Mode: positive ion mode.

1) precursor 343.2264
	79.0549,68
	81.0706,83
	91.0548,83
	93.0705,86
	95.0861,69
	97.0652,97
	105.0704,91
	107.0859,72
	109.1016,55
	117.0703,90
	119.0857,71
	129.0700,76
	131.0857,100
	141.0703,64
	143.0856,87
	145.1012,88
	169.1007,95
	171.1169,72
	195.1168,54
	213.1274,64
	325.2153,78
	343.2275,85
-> The ion is C22H31O3+. Estimated probability 1.00. RT 501 s.
Peaks:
  343.2275 C22H31O3+ precursor
  325.2153 C22H29O2+ (H2O lost)
  213.1274 C15H17O+
  195.1168 C15H15+
  171.1169 C13H15+
  169.1007 C13H13+
  145.1012 C11H13+
  143.0856 C11H11+
  141.0703 C11H9+
  131.0857 C10H11+
  129.0700 C10H9+
  119.0857 C9H11+
  117.0703 C9H9+
  109.1016 C8H13+
  107.0859 C8H11+
  105.0704 C8H9+
  97.0652 C6H9O+
  95.0861 C7H11+
  93.0705 C7H9+
  91.0548 C7H7+
  81.0706 C6H9+
  79.0549 C6H7+

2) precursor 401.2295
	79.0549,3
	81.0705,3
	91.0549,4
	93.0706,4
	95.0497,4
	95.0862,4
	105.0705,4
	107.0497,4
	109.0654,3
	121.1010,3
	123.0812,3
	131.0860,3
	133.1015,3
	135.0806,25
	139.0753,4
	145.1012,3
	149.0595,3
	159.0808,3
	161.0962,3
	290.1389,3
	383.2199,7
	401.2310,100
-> Ion C22H34NaO5+, likely [M+Na]+ of C22H34O5; structure open. Estimated probability 0.94. RT 517 s.
Peaks:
  401.2310 C22H34NaO5+ precursor
  383.2199 C22H32NaO4+ (H2O lost)
  161.0962 C11H13O+
  159.0808 C11H11O+
  149.0595 C9H9O2+
  145.1012 C11H13+
  139.0753 C8H11O2+
  135.0806 C9H11O+
  133.1015 C10H13+
  131.0860 C10H11+
  123.0812 C8H11O+
  121.1010 C9H13+
  109.0654 C7H9O+
  107.0497 C7H7O+
  105.0705 C8H9+
  95.0862 C7H11+
  95.0497 C6H7O+
  93.0706 C7H9+
  91.0549 C7H7+
  81.0705 C6H9+
  79.0549 C6H7+

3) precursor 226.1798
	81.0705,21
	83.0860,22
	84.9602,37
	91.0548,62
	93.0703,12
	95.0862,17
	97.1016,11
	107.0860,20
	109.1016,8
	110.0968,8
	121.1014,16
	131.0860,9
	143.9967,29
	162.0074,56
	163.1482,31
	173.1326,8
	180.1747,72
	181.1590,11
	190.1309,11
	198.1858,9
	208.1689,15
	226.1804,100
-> The ion is C13H24NO2+. Estimated probability 1.00. RT 541 s.
Chance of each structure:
  13-amino-13-oxotridecanoic acid, NC(=O)CCCCCCCCCCCC(=O)O as [M+H-H2O]+ (in silico), p=0.07
  12-cyanododecanoic acid, N#CCCCCCCCCCCCC(=O)O as [M+H]+, p=0.04
  not listed, p=0.89
Peaks:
  226.1804 C13H24NO2+ precursor
  208.1689 C13H22NO+ (H2O lost)
  198.1858 C12H24NO+ (CO lost)
  181.1590 C12H21O+ (CH3NO lost)
  180.1747 C12H22N+ (CH2O2 lost)
  173.1326 C13H17+ (2 H2O + NH3 lost)
  163.1482 C12H19+ (CH5NO2 lost)
  131.0860 C10H11+ (C3H13NO2 lost)
  121.1014 C9H13+
  110.0968 C7H12N+
  109.1016 C8H13+
  107.0860 C8H11+
  97.1016 C7H13+
  95.0862 C7H11+
  93.0703 C7H9+
  91.0548 C7H7+
  83.0860 C6H11+
  81.0705 C6H9+

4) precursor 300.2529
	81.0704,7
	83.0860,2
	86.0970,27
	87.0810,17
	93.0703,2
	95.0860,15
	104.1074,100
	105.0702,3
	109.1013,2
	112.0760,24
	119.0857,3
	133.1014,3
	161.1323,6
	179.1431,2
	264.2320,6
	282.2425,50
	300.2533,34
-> Ion C17H34NO3+, likely [M+H]+ of C17H33NO3; structure open. Estimated probability 0.93. RT 500 s.
Peaks:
  300.2533 C17H34NO3+ precursor
  282.2425 C17H32NO2+ (H2O lost)
  264.2320 C17H30NO+ (2 H2O lost)
  161.1323 C12H17+
  112.0760 C6H10NO+
  104.1074 C5H14NO+
  95.0860 C7H11+
  87.0810 C5H11O+
  86.0970 C5H12N+
  81.0704 C6H9+

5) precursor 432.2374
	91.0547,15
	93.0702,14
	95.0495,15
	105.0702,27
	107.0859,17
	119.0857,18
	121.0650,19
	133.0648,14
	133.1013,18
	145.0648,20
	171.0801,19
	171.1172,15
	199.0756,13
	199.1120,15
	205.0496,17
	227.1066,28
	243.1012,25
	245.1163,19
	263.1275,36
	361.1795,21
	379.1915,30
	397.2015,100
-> Ion C24H34NO6+, likely [M+NH4]+ of C24H30O6; structure open. Estimated probability 0.93. RT 513 s.
Peaks:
  397.2015 C24H29O5+ (H2O + NH3 lost)
  379.1915 C24H27O4+ (2 H2O + NH3 lost)
  361.1795 C24H25O3+ (H9NO3 lost)
  263.1275 C15H19O4+
  243.1012 C15H15O3+
  227.1066 C15H15O2+
  205.0496 C11H9O4+
  199.1120 C14H15O+
  199.0756 C13H11O2+
  171.1172 C13H15+
  171.0801 C12H11O+
  145.0648 C10H9O+
  133.1013 C10H13+
  133.0648 C9H9O+
  121.0650 C8H9O+
  119.0857 C9H11+
  107.0859 C8H11+
  105.0702 C8H9+
  95.0495 C6H7O+
  93.0702 C7H9+
  91.0547 C7H7+

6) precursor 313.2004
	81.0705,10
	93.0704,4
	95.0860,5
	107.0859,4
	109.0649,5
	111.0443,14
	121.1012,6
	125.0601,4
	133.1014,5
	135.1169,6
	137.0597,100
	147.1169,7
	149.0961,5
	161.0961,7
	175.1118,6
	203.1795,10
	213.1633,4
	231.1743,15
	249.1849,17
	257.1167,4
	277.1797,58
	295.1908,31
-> The ion is C17H29O5+. Estimated probability 0.99. RT 526 s.
Peaks:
  295.1908 C17H27O4+ (H2O lost)
  277.1797 C17H25O3+ (2 H2O lost)
  249.1849 C16H25O2+ (CH2O2 + H2O lost)
  231.1743 C16H23O+ (CH6O4 lost)
  213.1633 C16H21+
  203.1795 C15H23+
  161.0961 C11H13O+
  149.0961 C10H13O+
  147.1169 C11H15+
  137.0597 C8H9O2+
  135.1169 C10H15+
  133.1014 C10H13+
  125.0601 C7H9O2+
  121.1012 C9H13+
  111.0443 C6H7O2+
  109.0649 C7H9O+
  107.0859 C8H11+
  95.0860 C7H11+
  93.0704 C7H9+
  81.0705 C6H9+

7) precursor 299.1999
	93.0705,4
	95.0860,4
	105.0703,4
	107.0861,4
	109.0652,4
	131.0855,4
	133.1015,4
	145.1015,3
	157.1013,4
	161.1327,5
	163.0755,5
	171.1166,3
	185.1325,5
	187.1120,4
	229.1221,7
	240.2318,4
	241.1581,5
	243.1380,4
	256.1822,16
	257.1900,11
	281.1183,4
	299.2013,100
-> The ion is C20H27O2+. Estimated probability 1.00. RT 522 s.
Peaks:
  299.2013 C20H27O2+ precursor
  257.1900 C18H25O+ (C2H2O lost)
  256.1822 C18H24O+•
  243.1380 C16H19O2+ (C4H8 lost)
  241.1581 C17H21O+ (C3H6O lost)
  229.1221 C15H17O2+ (C5H10 lost)
  187.1120 C13H15O+
  185.1325 C14H17+
  171.1166 C13H15+
  163.0755 C10H11O2+
  161.1327 C12H17+
  157.1013 C12H13+
  145.1015 C11H13+
  133.1015 C10H13+
  131.0855 C10H11+
  109.0652 C7H9O+
  107.0861 C8H11+
  105.0703 C8H9+
  95.0860 C7H11+
  93.0705 C7H9+

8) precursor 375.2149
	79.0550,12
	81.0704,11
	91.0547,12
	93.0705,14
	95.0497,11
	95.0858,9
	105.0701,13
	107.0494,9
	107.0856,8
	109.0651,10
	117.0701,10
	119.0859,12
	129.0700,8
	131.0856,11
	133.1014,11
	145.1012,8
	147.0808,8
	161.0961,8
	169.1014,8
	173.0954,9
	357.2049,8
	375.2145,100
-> Unknown. RT 507 s.

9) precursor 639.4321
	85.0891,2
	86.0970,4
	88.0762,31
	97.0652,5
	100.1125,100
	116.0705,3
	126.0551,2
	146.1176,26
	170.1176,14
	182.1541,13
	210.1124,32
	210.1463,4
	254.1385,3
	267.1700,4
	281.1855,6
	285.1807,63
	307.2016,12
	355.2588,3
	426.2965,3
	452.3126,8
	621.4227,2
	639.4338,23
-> Ion C33H59N4O8+, likely [M+H]+ of C33H58N4O8; structure open. Class: Peptidomimetics. Estimated probability 0.91. RT 502 s.
Peaks:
  639.4338 C33H59N4O8+ precursor
  452.3126 C24H42N3O5+
  307.2016 C17H27N2O3+
  285.1807 C14H25N2O4+
  281.1855 C15H25N2O3+
  267.1700 C14H23N2O3+
  210.1124 C11H16NO3+
  182.1541 C11H20NO+
  170.1176 C9H16NO2+
  146.1176 C7H16NO2+
  100.1125 C6H14N+
  97.0652 C6H9O+
  88.0762 C4H10NO+

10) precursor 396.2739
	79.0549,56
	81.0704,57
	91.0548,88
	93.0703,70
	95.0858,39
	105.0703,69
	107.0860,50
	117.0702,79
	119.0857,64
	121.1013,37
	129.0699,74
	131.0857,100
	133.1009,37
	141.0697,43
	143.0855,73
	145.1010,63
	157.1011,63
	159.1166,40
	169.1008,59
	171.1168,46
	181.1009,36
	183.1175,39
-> The ion is C22H38NO5+. Estimated probability 1.00. RT 496 s.
Peaks:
  183.1175 C14H15+
  181.1009 C14H13+
  171.1168 C13H15+
  169.1008 C13H13+
  159.1166 C12H15+
  157.1011 C12H13+
  145.1010 C11H13+
  143.0855 C11H11+
  141.0697 C11H9+
  133.1009 C10H13+
  131.0857 C10H11+
  129.0699 C10H9+
  121.1013 C9H13+
  119.0857 C9H11+
  117.0702 C9H9+
  107.0860 C8H11+
  105.0703 C8H9+
  95.0858 C7H11+
  93.0703 C7H9+
  91.0548 C7H7+
  81.0704 C6H9+
  79.0549 C6H7+

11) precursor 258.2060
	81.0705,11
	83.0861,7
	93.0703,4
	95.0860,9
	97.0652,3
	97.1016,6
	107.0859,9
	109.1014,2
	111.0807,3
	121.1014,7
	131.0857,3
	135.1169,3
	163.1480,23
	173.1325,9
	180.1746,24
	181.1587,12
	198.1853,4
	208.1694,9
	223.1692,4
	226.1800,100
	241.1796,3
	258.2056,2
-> The ion is C14H28NO3+. Class: Fatty Acyls. Estimated probability 1.00. RT 540 s.
Peaks:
  258.2056 C14H28NO3+ precursor
  226.1800 C13H24NO2+ (CH4O lost)
  223.1692 C14H23O2+ (H2O + NH3 lost)
  208.1694 C13H22NO+ (CH6O2 lost)
  198.1853 C12H24NO+ (C2H4O2 lost)
  181.1587 C12H21O+ (C2H7NO2 lost)
  180.1746 C12H22N+ (C2H6O3 lost)
  173.1325 C13H17+ (CH11NO3 lost)
  163.1480 C12H19+ (C2H9NO3 lost)
  121.1014 C9H13+
  107.0859 C8H11+
  97.1016 C7H13+
  95.0860 C7H11+
  83.0861 C6H11+
  81.0705 C6H9+

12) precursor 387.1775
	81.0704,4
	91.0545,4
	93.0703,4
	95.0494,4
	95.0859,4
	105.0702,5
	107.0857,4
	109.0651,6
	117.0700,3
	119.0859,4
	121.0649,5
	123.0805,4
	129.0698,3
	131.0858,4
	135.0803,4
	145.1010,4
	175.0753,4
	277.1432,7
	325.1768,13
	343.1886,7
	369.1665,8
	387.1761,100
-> Ion C20H28NaO6+, likely [M+Na]+ of C20H28O6; structure open. Estimated probability 0.94. RT 493 s.
Peaks:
  387.1761 C20H28NaO6+ precursor
  369.1665 C20H26NaO5+ (H2O lost)
  343.1886 C19H28NaO4+ (CO2 lost)
  325.1768 C19H26NaO3+ (CH2O3 lost)
  277.1432 C16H21O4+
  175.0753 C11H11O2+
  145.1010 C11H13+
  135.0803 C9H11O+
  131.0858 C10H11+
  129.0698 C10H9+
  123.0805 C8H11O+
  121.0649 C8H9O+
  119.0859 C9H11+
  117.0700 C9H9+
  109.0651 C7H9O+
  107.0857 C8H11+
  105.0702 C8H9+
  95.0859 C7H11+
  95.0494 C6H7O+
  93.0703 C7H9+
  91.0545 C7H7+
  81.0704 C6H9+

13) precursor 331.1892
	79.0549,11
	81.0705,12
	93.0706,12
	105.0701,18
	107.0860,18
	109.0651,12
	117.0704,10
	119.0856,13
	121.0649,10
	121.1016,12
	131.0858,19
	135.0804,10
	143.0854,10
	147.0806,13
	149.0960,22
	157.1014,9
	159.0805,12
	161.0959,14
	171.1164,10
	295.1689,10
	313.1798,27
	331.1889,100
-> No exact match. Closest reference: Exemestane, C=C1CC2C(CCC3(C)C(=O)CCC23)C2(C)C=CC(=O)C=C12 ([M+H]+ 297.1849), shifted by +34.0055 (+H2O2). (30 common, 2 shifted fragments) Formula C20H26O4, [M+H]+. The link is tentative. RT 515 s.
Peaks:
  331.1889 C20H27O4+ precursor
  313.1798 C20H25O3+ (H2O lost)
  171.1164 C13H15+
  161.0959 C11H13O+
  159.0805 C11H11O+
  149.0960 C10H13O+
  147.0806 C10H11O+
  143.0854 C11H11+
  135.0804 C9H11O+
  131.0858 C10H11+
  121.1016 C9H13+
  121.0649 C8H9O+
  119.0856 C9H11+
  109.0651 C7H9O+
  107.0860 C8H11+
  105.0701 C8H9+
  93.0706 C7H9+
  81.0705 C6H9+
  79.0549 C6H7+

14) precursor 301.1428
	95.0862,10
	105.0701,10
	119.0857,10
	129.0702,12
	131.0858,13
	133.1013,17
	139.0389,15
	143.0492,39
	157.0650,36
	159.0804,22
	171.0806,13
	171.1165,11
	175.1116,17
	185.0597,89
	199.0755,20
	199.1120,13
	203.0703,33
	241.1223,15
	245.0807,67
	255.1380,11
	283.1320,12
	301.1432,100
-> The ion is C18H21O4+. Estimated probability 0.98. RT 519 s.
Peaks:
  301.1432 C18H21O4+ precursor
  283.1320 C18H19O3+ (H2O lost)
  255.1380 C17H19O2+ (CH2O2 lost)
  245.0807 C14H13O4+ (C4H8 lost)
  241.1223 C16H17O2+ (C2H4O2 lost)
  203.0703 C12H11O3+ (C6H10O lost)
  199.1120 C14H15O+
  199.0755 C13H11O2+
  185.0597 C12H9O2+
  175.1116 C12H15O+
  171.1165 C13H15+
  171.0806 C12H11O+
  159.0804 C11H11O+
  157.0650 C11H9O+
  143.0492 C10H7O+
  139.0389 C7H7O3+
  133.1013 C10H13+
  131.0858 C10H11+
  129.0702 C10H9+
  119.0857 C9H11+
  105.0701 C8H9+
  95.0862 C7H11+

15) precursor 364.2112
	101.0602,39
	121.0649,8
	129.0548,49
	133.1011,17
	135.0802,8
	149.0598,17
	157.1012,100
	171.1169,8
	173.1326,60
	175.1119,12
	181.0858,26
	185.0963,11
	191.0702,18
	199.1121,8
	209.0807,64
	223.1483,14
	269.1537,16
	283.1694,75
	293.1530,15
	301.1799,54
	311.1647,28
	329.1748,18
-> The ion is C20H30NO5+. Estimated probability 0.99. RT 544 s.
Peaks:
  329.1748 C20H25O4+ (H2O + NH3 lost)
  311.1647 C20H23O3+ (2 H2O + NH3 lost)
  301.1799 C19H25O3+ (CH5NO2 lost)
  293.1530 C20H21O2+ (H9NO3 lost)
  283.1694 C19H23O2+ (CH7NO3 lost)
  269.1537 C18H21O2+ (C2H9NO3 lost)
  223.1483 C17H19+
  209.0807 C11H13O4+
  199.1121 C14H15O+
  191.0702 C11H11O3+
  185.0963 C13H13O+
  181.0858 C10H13O3+
  175.1119 C12H15O+
  173.1326 C13H17+
  171.1169 C13H15+
  157.1012 C12H13+
  149.0598 C9H9O2+
  135.0802 C9H11O+
  133.1011 C10H13+
  129.0548 C6H9O3+
  121.0649 C8H9O+
  101.0602 C5H9O2+

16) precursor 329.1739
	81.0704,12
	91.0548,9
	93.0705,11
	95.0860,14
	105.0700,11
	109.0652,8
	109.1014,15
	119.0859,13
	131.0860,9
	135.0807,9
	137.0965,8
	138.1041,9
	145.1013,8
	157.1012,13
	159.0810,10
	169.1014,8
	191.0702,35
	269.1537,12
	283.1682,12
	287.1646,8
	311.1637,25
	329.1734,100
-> The ion is C20H25O4+. Estimated probability 0.99. RT 503 s.
Peaks:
  329.1734 C20H25O4+ precursor
  311.1637 C20H23O3+ (H2O lost)
  287.1646 C18H23O3+ (C2H2O lost)
  269.1537 C18H21O2+ (C2H4O2 lost)
  191.0702 C11H11O3+
  169.1014 C13H13+
  159.0810 C11H11O+
  157.1012 C12H13+
  145.1013 C11H13+
  137.0965 C9H13O+
  135.0807 C9H11O+
  131.0860 C10H11+
  119.0859 C9H11+
  109.1014 C8H13+
  109.0652 C7H9O+
  105.0700 C8H9+
  95.0860 C7H11+
  93.0705 C7H9+
  91.0548 C7H7+
  81.0704 C6H9+

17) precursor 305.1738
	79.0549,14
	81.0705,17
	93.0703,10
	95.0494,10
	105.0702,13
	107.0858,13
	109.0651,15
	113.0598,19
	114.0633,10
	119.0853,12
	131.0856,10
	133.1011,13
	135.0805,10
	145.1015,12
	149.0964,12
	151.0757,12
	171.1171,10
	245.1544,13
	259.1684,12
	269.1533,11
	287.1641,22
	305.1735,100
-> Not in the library, but it fragments like parthenolide (C=C1C(=O)OC2C1CCC(C)=CCCC1(C)OC21) offset by +56.0262 = +C3H4O. 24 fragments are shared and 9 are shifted. So [M+H]+ of C18H24O4. The formula is firmer than the structure. RT 506 s.
Peaks:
  305.1735 C18H25O4+ precursor
  287.1641 C18H23O3+ (H2O lost)
  269.1533 C18H21O2+ (2 H2O lost)
  259.1684 C17H23O2+ (CH2O2 lost)
  245.1544 C16H21O2+ (C2H4O2 lost)
  171.1171 C13H15+
  151.0757 C9H11O2+
  149.0964 C10H13O+
  145.1015 C11H13+
  135.0805 C9H11O+
  133.1011 C10H13+
  131.0856 C10H11+
  119.0853 C9H11+
  109.0651 C7H9O+
  107.0858 C8H11+
  105.0702 C8H9+
  93.0703 C7H9+
  81.0705 C6H9+
  79.0549 C6H7+

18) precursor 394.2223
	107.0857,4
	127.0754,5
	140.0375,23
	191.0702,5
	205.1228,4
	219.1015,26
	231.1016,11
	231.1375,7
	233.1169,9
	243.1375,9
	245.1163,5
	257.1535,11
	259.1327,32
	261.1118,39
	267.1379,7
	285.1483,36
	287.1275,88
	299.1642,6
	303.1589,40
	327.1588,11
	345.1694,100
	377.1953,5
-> Ion C21H32NO6+, likely [M+NH4]+ of C21H28O6; structure open. Estimated probability 0.98. RT 500 s.
Peaks:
  377.1953 C21H29O6+ (NH3 lost)
  345.1694 C20H25O5+ (CH7NO lost)
  327.1588 C20H23O4+ (CH9NO2 lost)
  303.1589 C18H23O4+ (C3H9NO2 lost)
  299.1642 C19H23O3+ (C2H9NO3 lost)
  285.1483 C18H21O3+
  267.1379 C18H19O2+
  261.1118 C15H17O4+
  259.1327 C16H19O3+
  257.1535 C17H21O2+
  243.1375 C16H19O2+
  233.1169 C14H17O3+
  231.1375 C15H19O2+
  231.1016 C14H15O3+
  219.1015 C13H15O3+
  205.1228 C13H17O2+
  191.0702 C11H11O3+
  127.0754 C7H11O2+
  107.0857 C8H11+

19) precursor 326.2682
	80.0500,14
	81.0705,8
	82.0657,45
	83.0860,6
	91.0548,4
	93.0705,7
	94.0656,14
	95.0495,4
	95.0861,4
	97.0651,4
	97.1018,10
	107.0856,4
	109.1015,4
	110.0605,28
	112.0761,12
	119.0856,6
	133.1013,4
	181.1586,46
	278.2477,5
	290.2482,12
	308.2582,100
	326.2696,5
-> The ion is C19H36NO3+. Estimated probability 0.99. RT 533 s.
Peaks:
  326.2696 C19H36NO3+ precursor
  308.2582 C19H34NO2+ (H2O lost)
  290.2482 C19H32NO+ (2 H2O lost)
  278.2477 C18H32NO+ (CH4O2 lost)
  181.1586 C12H21O+
  119.0856 C9H11+
  112.0761 C6H10NO+
  110.0605 C6H8NO+
  107.0856 C8H11+
  97.1018 C7H13+
  95.0861 C7H11+
  94.0656 C6H8N+
  93.0705 C7H9+
  83.0860 C6H11+
  82.0657 C5H8N+
  81.0705 C6H9+
  80.0500 C5H6N+

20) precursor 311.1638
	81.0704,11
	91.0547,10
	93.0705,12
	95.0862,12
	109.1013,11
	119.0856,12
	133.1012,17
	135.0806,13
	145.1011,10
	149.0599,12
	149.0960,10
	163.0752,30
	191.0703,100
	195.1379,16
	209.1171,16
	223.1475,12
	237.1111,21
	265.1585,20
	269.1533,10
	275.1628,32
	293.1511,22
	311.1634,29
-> The ion is C20H23O3+. Estimated probability 0.99. RT 539 s.
Chance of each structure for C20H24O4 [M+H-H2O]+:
  Crocetin, CC(C=CC=C(C)C(=O)O)=CC=CC=C(C)C=CC=C(C)C(=O)O, p=0.17
  not listed, p=0.83
Peaks:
  311.1634 C20H23O3+ precursor
  269.1533 C18H21O2+ (C2H2O lost)
  265.1585 C19H21O+ (CH2O2 lost)
  223.1475 C17H19+ (C3H4O3 lost)
  209.1171 C12H17O3+
  195.1379 C12H19O2+
  191.0703 C11H11O3+
  163.0752 C10H11O2+
  149.0960 C10H13O+
  149.0599 C9H9O2+
  145.1011 C11H13+
  135.0806 C9H11O+
  133.1012 C10H13+
  119.0856 C9H11+
  109.1013 C8H13+
  95.0862 C7H11+
  93.0705 C7H9+
  91.0547 C7H7+
  81.0704 C6H9+

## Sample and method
Source given for the study: environmental samples
Instrument: Q Exactive
Study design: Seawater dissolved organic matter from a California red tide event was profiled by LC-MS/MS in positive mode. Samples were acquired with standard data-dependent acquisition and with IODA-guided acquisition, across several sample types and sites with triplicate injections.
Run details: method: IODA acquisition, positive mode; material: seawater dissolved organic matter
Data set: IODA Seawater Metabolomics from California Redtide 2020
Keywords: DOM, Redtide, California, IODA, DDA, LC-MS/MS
